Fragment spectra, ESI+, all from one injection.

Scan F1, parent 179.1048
{121.063 : 4% (C8H9O+); 121.100 : 1%; 123.043 : 2%; 123.079 : 1%; 123.116 : 2%; 124.074 : 1%; 128.061 : 1%; 131.084 : 3% (C10H11+); 133.063 : 2% (C9H9O+); 133.100 : 59% (C10H13+); 134.103 : 2%; 135.079 : 1%; 135.115 : 3% (C10H15+); 137.058 : 3% (C8H9O2+); 137.094 : 3% (C9H13O+); 137.986 : 1%; 143.084 : 1%; 146.071 : 2%; 151.074 : 1%; 151.110 : 4% (C10H15O+); 161.058 : 1%; 161.094 : 22% (C11H13O+); 163.129 : 2%; 164.081 : 1%; 177.145 : 1%; 179.105 : 100% (C11H15O2+ precursor)}
-> Ion formula C11H15O2+; adduct and structure open. Estimated probability 1.00. Observed at 4.1 min.

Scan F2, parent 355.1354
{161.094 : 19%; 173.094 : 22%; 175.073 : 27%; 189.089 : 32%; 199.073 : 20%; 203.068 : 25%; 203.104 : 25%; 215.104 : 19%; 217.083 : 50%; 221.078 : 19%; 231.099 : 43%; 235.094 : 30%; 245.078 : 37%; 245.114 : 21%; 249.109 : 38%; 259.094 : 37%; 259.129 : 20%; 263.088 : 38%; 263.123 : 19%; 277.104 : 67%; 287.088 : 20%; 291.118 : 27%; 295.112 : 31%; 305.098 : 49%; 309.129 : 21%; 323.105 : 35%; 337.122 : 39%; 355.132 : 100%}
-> No annotation. Observed at 4.3 min.

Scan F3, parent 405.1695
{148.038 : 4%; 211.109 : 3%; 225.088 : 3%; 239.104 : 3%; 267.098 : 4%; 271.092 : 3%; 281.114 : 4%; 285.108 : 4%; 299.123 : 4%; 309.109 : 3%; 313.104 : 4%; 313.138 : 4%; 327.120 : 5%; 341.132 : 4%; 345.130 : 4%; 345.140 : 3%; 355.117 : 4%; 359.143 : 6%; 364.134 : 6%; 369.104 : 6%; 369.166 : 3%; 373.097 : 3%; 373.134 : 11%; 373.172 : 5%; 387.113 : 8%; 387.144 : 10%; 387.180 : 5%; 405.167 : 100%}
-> No annotation. Observed at 4.2 min.

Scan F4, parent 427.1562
{201.089 : 22% (C13H13O2+); 215.104 : 22% (C14H15O2+); 229.084 : 23% (C14H13O3+); 243.099 : 26% (C15H15O3+); 247.093 : 26% (C14H15O4+); 257.114 : 26% (C16H17O3+); 261.109 : 28% (C15H17O4+); 271.093 : 30%; 275.088 : 23% (C15H15O5+); 275.124 : 23% (C16H19O4+); 285.109 : 30% (C17H17O4+); 289.103 : 38% (C16H17O5+); 299.088 : 26% (C17H15O5+); 303.119 : 35% (C17H19O5+); 313.103 : 27% (C18H17O5+); 317.098 : 40% (C17H17O6+); 317.133 : 23%; 331.113 : 58% (C18H19O6+); 335.106 : 32%; 345.129 : 25% (C19H21O6+); 349.123 : 60% (C18H21O7+); 359.108 : 34% (C19H19O7+); 363.139 : 35% (C19H23O7+); 377.117 : 59%; 391.135 : 39% (C20H23O8+); 395.132 : 38%; 409.147 : 45%; 427.153 : 100% (C20H27O10+ precursor)}
-> C20H27O10+; most likely C20H26O10 as [M+H]+. No structure assigned. Estimated probability 0.96. Observed at 4.2 min.

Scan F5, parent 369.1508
{189.089 : 35% (C12H13O2+); 203.068 : 27% (C12H11O3+); 203.104 : 40% (C13H15O2+); 213.089 : 31%; 217.084 : 43% (C13H13O3+); 217.120 : 31% (C14H17O2+); 227.104 : 29% (C15H15O2+); 231.099 : 56% (C14H15O3+); 245.078 : 27%; 245.114 : 52% (C15H17O3+); 249.109 : 28% (C14H17O4+); 259.093 : 53% (C15H15O4+); 263.088 : 29% (C14H15O5+); 263.124 : 31% (C15H19O4+); 273.109 : 61% (C16H17O4+); 277.104 : 38% (C15H17O5+); 291.082 : 27% (C15H15O6+); 291.119 : 70% (C16H19O5+); 301.103 : 30% (C17H17O5+); 305.134 : 31%; 309.130 : 31% (C16H21O6+); 319.113 : 58% (C17H19O6+); 333.129 : 36% (C18H21O6+); 337.086 : 29%; 337.125 : 28% (C17H21O7+); 337.138 : 26%; 351.138 : 52%; 369.149 : 100% (C18H25O8+ precursor)}
-> C18H25O8+; most likely C18H24O8 as [M+H]+. No structure assigned. Estimated probability 0.86. Observed at 4.4 min.

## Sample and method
Listed for the study as a whole: Synechococcus, environmental samples
Mass spectrometer: Orbitrap Fusion
Preparation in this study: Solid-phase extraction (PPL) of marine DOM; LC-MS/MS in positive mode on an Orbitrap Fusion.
Material: algal extract diluted in marine DOM
Method: positive mode MS2, Orbitrap Fusion
Data set: DOM Interlab-LCMS 2021 - lab20
